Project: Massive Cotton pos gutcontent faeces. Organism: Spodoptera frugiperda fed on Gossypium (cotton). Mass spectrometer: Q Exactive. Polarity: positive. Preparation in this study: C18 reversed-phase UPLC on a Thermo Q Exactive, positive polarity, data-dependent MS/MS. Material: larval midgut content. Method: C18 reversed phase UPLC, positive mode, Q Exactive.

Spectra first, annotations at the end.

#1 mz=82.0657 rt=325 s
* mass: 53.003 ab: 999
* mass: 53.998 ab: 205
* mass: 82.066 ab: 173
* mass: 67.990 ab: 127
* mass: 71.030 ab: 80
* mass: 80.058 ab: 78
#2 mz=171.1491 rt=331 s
* mass: 171.149 ab: 999 ann: C9H19N2O+ precursor
* mass: 89.072 ab: 400 ann: C3H9N2O+ (C6H10 lost)
* mass: 72.045 ab: 228 ann: C3H6NO+ (C6H13N lost)
* mass: 83.086 ab: 88 ann: C6H11+ (C3H8N2O lost)
* mass: 106.004 ab: 76
* mass: 130.017 ab: 52
* mass: 88.953 ab: 51
* mass: 129.020 ab: 50
* mass: 148.028 ab: 45
* mass: 87.994 ab: 37
* mass: 105.004 ab: 34
* mass: 69.071 ab: 30 ann: C5H9+ (C4H10N2O lost)
* mass: 148.051 ab: 30
* mass: 153.091 ab: 27
* mass: 93.071 ab: 24 ann: C7H9+ (C2H10N2O lost)
* mass: 55.055 ab: 24 ann: C4H7+ (C5H12N2O lost)
* mass: 107.086 ab: 23 ann: C8H11+ (CH8N2O lost)
* mass: 86.993 ab: 22
* mass: 111.010 ab: 21
* mass: 81.070 ab: 19 ann: C6H9+ (C3H10N2O lost)
* mass: 135.081 ab: 18
* mass: 102.022 ab: 16
* mass: 95.086 ab: 15
* mass: 163.883 ab: 15
* mass: 76.943 ab: 15
* mass: 78.886 ab: 15
* mass: 153.128 ab: 15
* mass: 78.070 ab: 14
#3 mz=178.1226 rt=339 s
* mass: 178.123 ab: 999 ann: C11H16NO+ precursor
* mass: 119.049 ab: 287 ann: C8H7O+ (C3H9N lost)
* mass: 131.974 ab: 126
* mass: 115.980 ab: 110
* mass: 58.066 ab: 100 ann: C3H8N+ (C8H8O lost)
* mass: 159.969 ab: 53
* mass: 113.964 ab: 46
* mass: 91.055 ab: 46 ann: C7H7+ (C4H9NO lost)
* mass: 149.985 ab: 22
* mass: 141.959 ab: 20
* mass: 133.990 ab: 18
* mass: 150.014 ab: 10
* mass: 135.945 ab: 9
* mass: 97.969 ab: 8
* mass: 153.956 ab: 8
* mass: 67.947 ab: 7
* mass: 160.133 ab: 6
* mass: 53.905 ab: 6
#4 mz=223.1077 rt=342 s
* mass: 223.108 ab: 999 ann: C11H15N2O3+ precursor
* mass: 165.055 ab: 435 ann: C9H9O3+ (C2H6N2 lost)
* mass: 136.076 ab: 339 ann: C8H10NO+ (C3H5NO2 lost)
* mass: 199.996 ab: 313
* mass: 176.981 ab: 171
* mass: 123.044 ab: 133 ann: C7H7O2+ (C4H8N2O lost)
* mass: 177.102 ab: 127 ann: C10H13N2O+ (CH2O2 lost)
* mass: 149.024 ab: 88 ann: C8H5O3+ (C3H10N2 lost)
* mass: 147.044 ab: 87 ann: C9H7O2+ (C2H8N2O lost)
* mass: 59.061 ab: 83 ann: C2H7N2+ (C9H8O3 lost)
* mass: 119.049 ab: 74 ann: C8H7O+ (C3H8N2O2 lost)
* mass: 182.081 ab: 66 ann: C9H12NO3+ (C2H3N lost)
* mass: 99.056 ab: 55 ann: C4H7N2O+ (C7H8O2 lost)
* mass: 120.081 ab: 49 ann: C8H10N+ (C3H5NO3 lost)
* mass: 176.973 ab: 43
* mass: 158.970 ab: 38
* mass: 181.986 ab: 35
* mass: 177.055 ab: 34 ann: C10H9O3+ (CH6N2 lost)
* mass: 181.902 ab: 32
* mass: 166.086 ab: 28 ann: C9H12NO2+ (C2H3NO lost)
* mass: 111.081 ab: 25 ann: C7H11O+ (C4H4N2O2 lost)
* mass: 207.032 ab: 25
* mass: 188.801 ab: 24
* mass: 140.961 ab: 24
#5 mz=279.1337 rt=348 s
* mass: 136.076 ab: 999 ann: C8H10NO+ (C6H9NO3 lost)
* mass: 116.071 ab: 984 ann: C5H10NO2+ (C9H9NO2 lost)
* mass: 279.134 ab: 296 ann: C14H19N2O4+ precursor
* mass: 70.066 ab: 165 ann: C4H8N+
* mass: 149.024 ab: 102 ann: C8H5O3+ (C6H14N2O lost)
* mass: 209.964 ab: 64
* mass: 214.922 ab: 50
* mass: 213.923 ab: 46
* mass: 119.049 ab: 41 ann: C8H7O+ (C6H12N2O3 lost)
* mass: 262.108 ab: 37
* mass: 183.912 ab: 37
* mass: 114.055 ab: 31
* mass: 255.880 ab: 30
* mass: 55.935 ab: 26
* mass: 90.948 ab: 25
* mass: 147.044 ab: 24
* mass: 159.970 ab: 23
* mass: 86.097 ab: 20
#6 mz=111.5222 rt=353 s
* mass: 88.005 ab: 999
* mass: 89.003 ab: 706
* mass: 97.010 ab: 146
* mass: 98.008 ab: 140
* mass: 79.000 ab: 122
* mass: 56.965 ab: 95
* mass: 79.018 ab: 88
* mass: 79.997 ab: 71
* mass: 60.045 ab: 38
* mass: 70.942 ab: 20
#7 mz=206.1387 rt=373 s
* mass: 206.139 ab: 999 ann: C9H20NO4+ precursor
* mass: 76.076 ab: 809 ann: C3H10NO+ (C6H10O3 lost)
* mass: 188.128 ab: 315 ann: C9H18NO3+ (H2O lost)
* mass: 189.074 ab: 233
* mass: 102.056 ab: 203 ann: C4H8NO2+ (C5H12O2 lost)
* mass: 170.118 ab: 173 ann: C9H16NO2+ (2 H2O lost)
* mass: 74.024 ab: 98 ann: C2H4NO2+ (C7H16O2 lost)
* mass: 188.001 ab: 62
* mass: 58.066 ab: 61 ann: C3H8N+ (C6H12O4 lost)
* mass: 147.064 ab: 51
* mass: 113.964 ab: 51
* mass: 182.991 ab: 49
* mass: 128.951 ab: 46
* mass: 103.076 ab: 46 ann: C5H11O2+ (C4H9NO2 lost)
* mass: 69.070 ab: 43 ann: C5H9+ (C4H11NO4 lost)
* mass: 147.080 ab: 43
* mass: 123.031 ab: 39
* mass: 146.060 ab: 38
* mass: 59.955 ab: 36
#8 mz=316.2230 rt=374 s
* mass: 86.097 ab: 999 ann: C5H12N+
* mass: 199.181 ab: 685 ann: C11H23N2O+ (C4H7NO3 lost)
* mass: 227.176 ab: 299 ann: C12H23N2O2+ (C3H7NO2 lost)
* mass: 203.139 ab: 218 ann: C9H19N2O3+ (C6H11NO lost)
* mass: 221.162 ab: 45
* mass: 221.211 ab: 37
* mass: 176.031 ab: 34
#9 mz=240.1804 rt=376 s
* mass: 195.123 ab: 999 ann: C8H19O5+ (C2H7N lost)
* mass: 89.060 ab: 386 ann: C4H9O2+ (C6H17NO3 lost)
* mass: 133.086 ab: 178
* mass: 157.974 ab: 71
* mass: 177.112 ab: 70 ann: C8H17O4+ (C2H9NO lost)
* mass: 151.096 ab: 55 ann: C6H15O4+ (C4H11NO lost)
* mass: 232.975 ab: 53
* mass: 220.211 ab: 44
* mass: 149.973 ab: 40
* mass: 108.110 ab: 39
#10 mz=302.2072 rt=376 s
* mass: 157.134 ab: 999 ann: C8H17N2O+ (C6H11NO3 lost)
* mass: 86.097 ab: 780 ann: C5H12N+
* mass: 185.129 ab: 554 ann: C9H17N2O2+ (C5H11NO2 lost)
* mass: 72.081 ab: 205 ann: C4H10N+
* mass: 206.888 ab: 104
* mass: 143.118 ab: 94 ann: C7H15N2O+ (C7H13NO3 lost)
* mass: 237.908 ab: 81
* mass: 231.170 ab: 78 ann: C11H23N2O3+ (C3H5NO lost)
* mass: 171.113 ab: 71 ann: C8H15N2O2+ (C6H13NO2 lost)
* mass: 70.066 ab: 64 ann: C4H8N+
* mass: 118.086 ab: 61 ann: C5H12NO2+ (C9H16N2O2 lost)
* mass: 182.033 ab: 50
* mass: 153.906 ab: 50
* mass: 172.814 ab: 47
* mass: 56.064 ab: 45
#11 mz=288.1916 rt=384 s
* mass: 72.081 ab: 999 ann: C4H10N+
* mass: 189.123 ab: 352 ann: C8H17N2O3+ (C5H9NO lost)
* mass: 86.097 ab: 269 ann: C5H12N+
* mass: 157.097 ab: 245 ann: C7H13N2O2+ (C6H13NO2 lost)
* mass: 132.102 ab: 186 ann: C6H14NO2+ (C7H12N2O2 lost)
* mass: 143.118 ab: 110 ann: C7H15N2O+ (C6H11NO3 lost)
* mass: 129.103 ab: 97 ann: C6H13N2O+ (C7H13NO3 lost)
* mass: 147.077 ab: 86 ann: C5H11N2O3+ (C8H15NO lost)
* mass: 55.055 ab: 77 ann: C4H7+
* mass: 217.877 ab: 64
* mass: 217.887 ab: 58
* mass: 170.812 ab: 51
* mass: 241.885 ab: 48
* mass: 66.897 ab: 48
* mass: 227.871 ab: 47
* mass: 114.092 ab: 47 ann: C6H12NO+ (C7H14N2O3 lost)
* mass: 97.040 ab: 45 ann: C4H5N2O+ (C9H21NO3 lost)
* mass: 251.254 ab: 45
* mass: 154.854 ab: 44
* mass: 256.808 ab: 44
* mass: 150.933 ab: 44
* mass: 167.925 ab: 41
#12 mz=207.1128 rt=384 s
* mass: 207.113 ab: 999 ann: C11H15N2O2+ precursor
* mass: 120.081 ab: 738 ann: C8H10N+ (C3H5NO2 lost)
* mass: 161.107 ab: 200 ann: C10H13N2+ (CH2O2 lost)
* mass: 131.049 ab: 130 ann: C9H7O+ (C2H8N2O lost)
* mass: 166.086 ab: 120 ann: C9H12NO2+ (C2H3N lost)
* mass: 149.060 ab: 116 ann: C9H9O2+ (C2H6N2 lost)
* mass: 103.055 ab: 26 ann: C8H7+ (C3H8N2O2 lost)
* mass: 107.049 ab: 25 ann: C7H7O+ (C4H8N2O lost)
* mass: 189.102 ab: 22 ann: C11H13N2O+ (H2O lost)
#13 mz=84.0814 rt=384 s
* mass: 84.081 ab: 999 ann: C5H10N+ precursor
* mass: 56.050 ab: 886 ann: C3H6N+ (C2H4 lost)
* mass: 53.003 ab: 245
#14 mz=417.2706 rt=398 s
* mass: 86.097 ab: 999 ann: C5H12N+
* mass: 197.129 ab: 476 ann: C10H17N2O2+
* mass: 203.139 ab: 456 ann: C9H19N2O3+
* mass: 187.144 ab: 371 ann: C9H19N2O2+
* mass: 215.139 ab: 321
* mass: 173.092 ab: 213 ann: C7H13N2O3+
* mass: 268.165 ab: 205 ann: C13H22N3O3+ (C6H15NO3 lost)
* mass: 132.102 ab: 161 ann: C6H14NO2+
* mass: 145.097 ab: 140 ann: C6H13N2O2+
* mass: 157.134 ab: 131 ann: C8H17N2O+
* mass: 304.186 ab: 104
* mass: 72.081 ab: 72 ann: C4H10N+
* mass: 185.129 ab: 68 ann: C9H17N2O2+
* mass: 120.081 ab: 65 ann: C8H10N+
* mass: 351.746 ab: 64
* mass: 390.211 ab: 60
* mass: 143.044 ab: 60
* mass: 204.978 ab: 58
* mass: 78.891 ab: 56
* mass: 399.260 ab: 53 ann: C19H35N4O5+ (H2O lost)
* mass: 152.108 ab: 52 ann: C9H14NO+
* mass: 62.010 ab: 52
* mass: 142.123 ab: 51 ann: C8H16NO+
* mass: 123.835 ab: 50
* mass: 188.812 ab: 50
* mass: 54.039 ab: 50
* mass: 345.693 ab: 49
* mass: 311.336 ab: 48
#15 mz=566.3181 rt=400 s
* mass: 173.129 ab: 999 ann: C8H17N2O2+
* mass: 219.149 ab: 933 ann: C13H19N2O+
* mass: 330.181 ab: 820 ann: C18H24N3O3+
* mass: 120.081 ab: 792 ann: C8H10N+
* mass: 201.124 ab: 747 ann: C9H17N2O3+
* mass: 247.144 ab: 731 ann: C14H19N2O2+
* mass: 348.192 ab: 538 ann: C18H26N3O4+
* mass: 72.081 ab: 458 ann: C4H10N+
* mass: 429.250 ab: 384
* mass: 320.181 ab: 201
* mass: 401.256 ab: 156
* mass: 304.165 ab: 112
* mass: 74.061 ab: 100 ann: C3H8NO+
* mass: 183.114 ab: 85 ann: C9H15N2O2+
* mass: 70.066 ab: 84 ann: C4H8N+
* mass: 548.310 ab: 83 ann: C27H42N5O7+ (H2O lost)
* mass: 302.171 ab: 82 ann: C13H24N3O5+
* mass: 514.831 ab: 65
* mass: 155.118 ab: 61 ann: C8H15N2O+
* mass: 141.933 ab: 58
* mass: 204.159 ab: 54
#16 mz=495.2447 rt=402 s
* mass: 86.097 ab: 999 ann: C5H12N+
* mass: 277.118 ab: 938
* mass: 217.082 ab: 567
* mass: 166.086 ab: 494 ann: C9H12NO2+
* mass: 189.087 ab: 411 ann: C7H13N2O4+
* mass: 312.155 ab: 353 ann: C14H22N3O5+ (C9H13NO3 lost)
* mass: 183.113 ab: 350 ann: C9H15N2O2+
* mass: 231.113 ab: 348 ann: C13H15N2O2+
* mass: 102.055 ab: 299 ann: C4H8NO2+
* mass: 120.081 ab: 252 ann: C8H10N+
* mass: 201.123 ab: 242 ann: C9H17N2O3+
* mass: 173.128 ab: 222 ann: C8H17N2O2+
* mass: 295.129 ab: 175 ann: C14H19N2O5+
* mass: 199.072 ab: 114 ann: C8H11N2O4+
* mass: 382.161 ab: 114 ann: C17H24N3O7+ (C6H11NO lost)
* mass: 84.045 ab: 94 ann: C4H6NO+
* mass: 60.045 ab: 88 ann: C2H6NO+
* mass: 364.148 ab: 80
* mass: 126.055 ab: 78 ann: C6H8NO2+
* mass: 171.077 ab: 71 ann: C7H11N2O3+
* mass: 154.050 ab: 70 ann: C7H8NO3+
* mass: 218.821 ab: 68
* mass: 136.076 ab: 64 ann: C8H10NO+
* mass: 70.066 ab: 57 ann: C4H8N+
* mass: 271.166 ab: 53 ann: C13H23N2O4+
* mass: 495.245 ab: 52 ann: C23H35N4O8+ precursor
* mass: 172.060 ab: 52
* mass: 82.889 ab: 44
#17 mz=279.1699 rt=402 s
* mass: 86.097 ab: 999 ann: C5H12N+ (C10H11NO3 lost)
* mass: 214.923 ab: 182
* mass: 149.023 ab: 139 ann: C8H5O3+ (C7H18N2 lost)
* mass: 213.922 ab: 132
* mass: 120.081 ab: 116 ann: C8H10N+ (C7H13NO3 lost)
* mass: 166.086 ab: 94 ann: C9H12NO2+ (C6H11NO lost)
* mass: 279.170 ab: 60 ann: C15H23N2O3+ precursor
* mass: 70.066 ab: 54 ann: C4H8N+
* mass: 184.912 ab: 52
* mass: 237.939 ab: 41
* mass: 231.933 ab: 36
* mass: 232.933 ab: 35
* mass: 67.055 ab: 28
* mass: 95.086 ab: 27
* mass: 158.170 ab: 24
* mass: 142.918 ab: 21
* mass: 105.070 ab: 21
* mass: 212.971 ab: 21
* mass: 183.912 ab: 21
* mass: 226.017 ab: 21
#18 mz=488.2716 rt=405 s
* mass: 86.097 ab: 999 ann: C5H12N+
* mass: 229.118 ab: 306 ann: C10H17N2O4+
* mass: 244.093 ab: 188 ann: C9H14N3O5+
* mass: 201.123 ab: 176 ann: C9H17N2O3+
* mass: 342.202 ab: 174 ann: C16H28N3O5+ (C5H10N2O3 lost)
* mass: 185.128 ab: 160 ann: C9H17N2O2+
* mass: 72.081 ab: 108 ann: C4H10N+
* mass: 413.238 ab: 107
* mass: 357.176 ab: 87
* mass: 260.160 ab: 81
* mass: 216.098 ab: 76 ann: C8H14N3O4+
* mass: 216.170 ab: 75
* mass: 199.071 ab: 70 ann: C8H11N2O4+
* mass: 216.157 ab: 69
* mass: 157.133 ab: 52 ann: C8H17N2O+
* mass: 70.066 ab: 51 ann: C4H8N+
* mass: 296.197 ab: 50 ann: C15H26N3O3+ (C6H12N2O5 lost)
* mass: 87.056 ab: 50 ann: C3H7N2O+
* mass: 98.855 ab: 48
* mass: 183.113 ab: 46 ann: C9H15N2O2+
* mass: 110.072 ab: 46 ann: C5H8N3+
* mass: 245.186 ab: 45 ann: C12H25N2O3+
* mass: 300.155 ab: 43
* mass: 309.227 ab: 42
* mass: 407.696 ab: 41
* mass: 217.178 ab: 40
* mass: 289.046 ab: 40
* mass: 131.822 ab: 38
#19 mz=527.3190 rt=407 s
* mass: 229.155 ab: 999 ann: C11H21N2O3+
* mass: 70.066 ab: 426 ann: C4H8N+
* mass: 527.318 ab: 283 ann: C24H43N6O7+ precursor
* mass: 86.097 ab: 253 ann: C5H12N+
* mass: 343.197 ab: 185 ann: C15H27N4O5+ (C9H16N2O2 lost)
* mass: 286.177 ab: 125 ann: C13H24N3O4+
* mass: 155.082 ab: 117 ann: C7H11N2O2+
* mass: 212.103 ab: 105 ann: C9H14N3O3+
* mass: 414.235 ab: 90 ann: C18H32N5O6+ (C6H11NO lost)
* mass: 127.087 ab: 77 ann: C6H11N2O+
* mass: 157.134 ab: 72 ann: C8H17N2O+
* mass: 299.172 ab: 66 ann: C13H23N4O4+
* mass: 185.129 ab: 57 ann: C9H17N2O2+
* mass: 481.317 ab: 56 ann: C23H41N6O5+ (CH2O2 lost)
* mass: 325.187 ab: 50
* mass: 468.666 ab: 36
* mass: 183.150 ab: 35
* mass: 110.072 ab: 33
* mass: 499.788 ab: 32
* mass: 480.100 ab: 31
* mass: 298.315 ab: 29
* mass: 60.021 ab: 27
* mass: 52.066 ab: 27
* mass: 57.970 ab: 27
#20 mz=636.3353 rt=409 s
* mass: 200.139 ab: 999 ann: C9H18N3O2+
* mass: 228.134 ab: 692 ann: C10H18N3O3+
* mass: 341.218 ab: 577
* mass: 86.097 ab: 494 ann: C5H12N+
* mass: 136.076 ab: 269 ann: C8H10NO+
* mass: 249.160 ab: 214 ann: C14H21N2O2+
* mass: 296.124 ab: 211 ann: C11H16N6O4+•
* mass: 277.155 ab: 149
* mass: 133.061 ab: 94 ann: C4H9N2O3+
* mass: 409.208 ab: 92
* mass: 183.113 ab: 91 ann: C9H15N2O2+
* mass: 155.118 ab: 77 ann: C8H15N2O+
* mass: 282.181 ab: 67
* mass: 141.103 ab: 62 ann: C7H13N2O+
* mass: 504.284 ab: 61 ann: C25H38N5O6+ (C4H8N2O3 lost)
* mass: 313.222 ab: 55
* mass: 397.486 ab: 41
* mass: 323.207 ab: 40
* mass: 523.038 ab: 39
* mass: 513.062 ab: 35
* mass: 97.050 ab: 34
* mass: 306.988 ab: 34
* mass: 195.772 ab: 34
* mass: 111.118 ab: 33
* mass: 168.805 ab: 33
* mass: 55.069 ab: 32
* mass: 54.034 ab: 30
#21 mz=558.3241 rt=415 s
* mass: 86.097 ab: 999 ann: C5H12N+
* mass: 242.150 ab: 420 ann: C11H20N3O3+
* mass: 355.234 ab: 131
* mass: 204.098 ab: 131 ann: C7H14N3O4+
* mass: 327.239 ab: 125
* mass: 228.134 ab: 97 ann: C10H18N3O3+
* mass: 317.182 ab: 85
* mass: 187.072 ab: 77 ann: C7H11N2O4+
* mass: 558.327 ab: 75 ann: C24H44N7O8+ precursor
* mass: 452.251 ab: 65 ann: C21H34N5O6+ (C3H10N2O2 lost)
* mass: 469.276 ab: 65
* mass: 197.129 ab: 59 ann: C10H17N2O2+
* mass: 339.167 ab: 52 ann: C15H23N4O5+
* mass: 424.256 ab: 50 ann: C20H34N5O5+ (C4H10N2O3 lost)
* mass: 170.044 ab: 48 ann: C7H8NO4+
* mass: 311.171 ab: 45
* mass: 315.130 ab: 40
* mass: 541.297 ab: 40
* mass: 428.214 ab: 37
* mass: 300.156 ab: 32
* mass: 356.193 ab: 28
* mass: 186.088 ab: 28
* mass: 181.061 ab: 27
* mass: 214.154 ab: 26
* mass: 141.066 ab: 26
* mass: 199.181 ab: 25
* mass: 284.196 ab: 25
* mass: 294.145 ab: 23
#22 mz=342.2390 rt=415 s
* mass: 229.155 ab: 999 ann: C11H21N2O3+ (C6H11NO lost)
* mass: 70.066 ab: 456 ann: C4H8N+
* mass: 342.239 ab: 207 ann: C17H32N3O4+ precursor
* mass: 86.097 ab: 160 ann: C5H12N+
* mass: 183.149 ab: 116 ann: C10H19N2O+ (C7H13NO3 lost)
* mass: 211.144 ab: 101 ann: C11H19N2O2+ (C6H13NO2 lost)
* mass: 217.916 ab: 70
* mass: 272.823 ab: 34
* mass: 214.200 ab: 32
* mass: 87.099 ab: 31
* mass: 143.952 ab: 31
* mass: 50.006 ab: 30
* mass: 122.898 ab: 30
* mass: 151.844 ab: 28
* mass: 56.054 ab: 28
* mass: 154.803 ab: 28

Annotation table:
1 (82.0657): Not annotated.
2 (171.1491): C9H19N2O+; most likely C9H18N2O as [M+H]+. No structure assigned.
Possible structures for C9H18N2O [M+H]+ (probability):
3-Cyclohexyl-1,1-dimethylurea, CN(C)C(=O)NC1CCCCC1 14%
something else 86%
3 (178.1226): The ion is C11H16NO+.
Possible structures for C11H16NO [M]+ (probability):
(2-formylphenyl)methyl-trimethylazanium, C[N+](C)(C)Cc1ccccc1C=O 33%
trimethyl(phenacyl)azanium, C[N+](C)(C)CC(=O)c1ccccc1 12%
(4-formylphenyl)methyl-trimethylazanium, C[N+](C)(C)Cc1ccc(C=O)cc1 9%
trimethyl-(4-methylbenzoyl)azanium, Cc1ccc(C(=O)[N+](C)(C)C)cc1 4%
(3-formylphenyl)methyl-trimethylazanium, C[N+](C)(C)Cc1cccc(C=O)c1 3%
something else 39%
4 (223.1077): C11H15N2O3+; most likely C11H14N2O3 as [M+H]+. No structure assigned. Likely class: Carboxylic acids and derivatives.
5 (279.1337): C14H19N2O4+; most likely C14H18N2O4 as [M+H]+. No structure assigned. Likely class: Carboxylic acids and derivatives.
Possible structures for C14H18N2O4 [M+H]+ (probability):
tyrosyl-proline, NC(Cc1ccc(O)cc1)C(=O)N1CCCC1C(=O)O 30%
something else 70%
6 (111.5222): No confident match or formula.
7 (206.1387): Level 3: C9H19NO4 | [M+H]+ | Dexpanthenol or isomer | CC(C)(CO)C(O)C(=O)NCCCO. Belongs to Lipids and lipid-like molecules > Fatty Acyls.
8 (316.2230): C15H30N3O4+; most likely C15H29N3O4 as [M+H]+. No structure assigned. Likely class: Polypeptides. Estimated probability 1.00.
Possible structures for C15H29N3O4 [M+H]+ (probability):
Ile-Ile-Ala, CCC(C)C(N)C(=O)NC(C(=O)NC(C)C(=O)O)C(C)CC 4%
Leu-Leu-Ala, CC(C)CC(N)C(=O)NC(CC(C)C)C(=O)NC(C)C(=O)O 4%
Ile-Leu-Ala, CCC(C)C(N)C(=O)NC(CC(C)C)C(=O)NC(C)C(=O)O 4%
Leu-Ile-Ala, CCC(C)C(NC(=O)C(N)CC(C)C)C(=O)NC(C)C(=O)O 4%
something else 84%
9 (240.1804): C10H26NO5+; most likely C10H22O5 as [M+NH4]+. No structure assigned. Likely class: Organooxygen compounds. Estimated probability 0.94.
Possible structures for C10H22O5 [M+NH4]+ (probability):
3,6,9,12-Tetraoxatetradecan-1-ol, CCOCCOCCOCCOCCO 56%
something else 44%
10 (302.2072): C14H28N3O4+; most likely C14H27N3O4 as [M+H]+. No structure assigned. Estimated probability 0.97.
Possible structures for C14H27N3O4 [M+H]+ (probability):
Ala-Ile-Val, CCC(C)C(NC(=O)C(C)N)C(=O)NC(C(=O)O)C(C)C 55%
Ala-Leu-Val, CC(C)CC(NC(=O)C(C)N)C(=O)NC(C(=O)O)C(C)C 6%
something else 39%
11 (288.1916): C13H26N3O4+; most likely C13H25N3O4 as [M+H]+. No structure assigned. Estimated probability 0.97.
Possible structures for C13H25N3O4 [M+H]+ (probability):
Val-Gly-Ile, CCC(C)C(NC(=O)CNC(=O)C(N)C(C)C)C(=O)O 36%
Val-Gly-Leu, CC(C)CC(NC(=O)CNC(=O)C(N)C(C)C)C(=O)O 9%
something else 55%
12 (207.1128): Level 3: related to the [M+H]+ ion of N-acetylphenylalanine, CC(=O)NC(Cc1ccccc1)C(=O)O, with +HN -O (-0.9840 Da). That gives C11H14N2O2 ([M+H]+). Most simply O replaced by NH (such as acid to amide), position undetermined. The formula is firmer than the structure.
13 (84.0814): The ion is C5H10N+.
Possible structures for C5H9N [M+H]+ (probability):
Pentanenitrile, CCCCC#N 16%
2-methyl-3-methylideneazetidine, C=C1CNC1C 4%
something else 80%
14 (417.2706): C19H37N4O6+; most likely C19H36N4O6 as [M+H]+. No structure assigned. Likely class: Polypeptides.
15 (566.3181): C27H44N5O8+; most likely C27H43N5O8 as [M+H]+. No structure assigned. Likely class: Carboxylic acids and derivatives. Estimated probability 0.99.
Possible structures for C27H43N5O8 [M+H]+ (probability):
CC(C)C(NC(=O)C(N)Cc1ccccc1)C(=O)NC(C(=O)NC(C(=O)NC(C(=O)O)C(C)O)C(C)C)C(C)O (in silico) 15%
CC(C)C(NC(=O)C(NC(=O)C(NC(=O)C(NC(=O)C(N)Cc1ccccc1)C(C)C)C(C)O)C(C)O)C(=O)O (in silico) 3%
something else 82%
16 (495.2447): C23H35N4O8+; most likely C23H34N4O8 as [M+H]+. No structure assigned. Likely class: Polypeptides.
17 (279.1699): C15H23N2O3+; most likely C15H22N2O3 as [M+H]+. No structure assigned. Likely class: Carboxylic acids and derivatives. Estimated probability 0.93.
Possible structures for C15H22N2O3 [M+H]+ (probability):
H-Leu-Phe-OH, CC(C)CC(N)C(=O)NC(Cc1ccccc1)C(=O)O 8%
H-Ile-Phe, CCC(C)C(N)C(=O)NC(Cc1ccccc1)C(=O)O 4%
something else 88%
18 (488.2716): C21H38N5O8+; most likely C21H37N5O8 as [M+H]+. No structure assigned. Likely class: Polypeptides. Estimated probability 0.94.
19 (527.3190): C24H43N6O7+; most likely C24H42N6O7 as [M+H]+. No structure assigned. Likely class: Polypeptides.
20 (636.3353): C29H46N7O9+; most likely C29H45N7O9 as [M+H]+. No structure assigned. Estimated probability 1.00.
21 (558.3241): C24H44N7O8+; most likely C24H43N7O8 as [M+H]+. No structure assigned.
22 (342.2390): [M+H]+ of diprotin A (C17H31N3O4); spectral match. C(=O)(C(N)C(C)CC)N1CCCC1C(=O)NC(C(=O)O)C(C)CC No standard was run, so an isomer is possible.
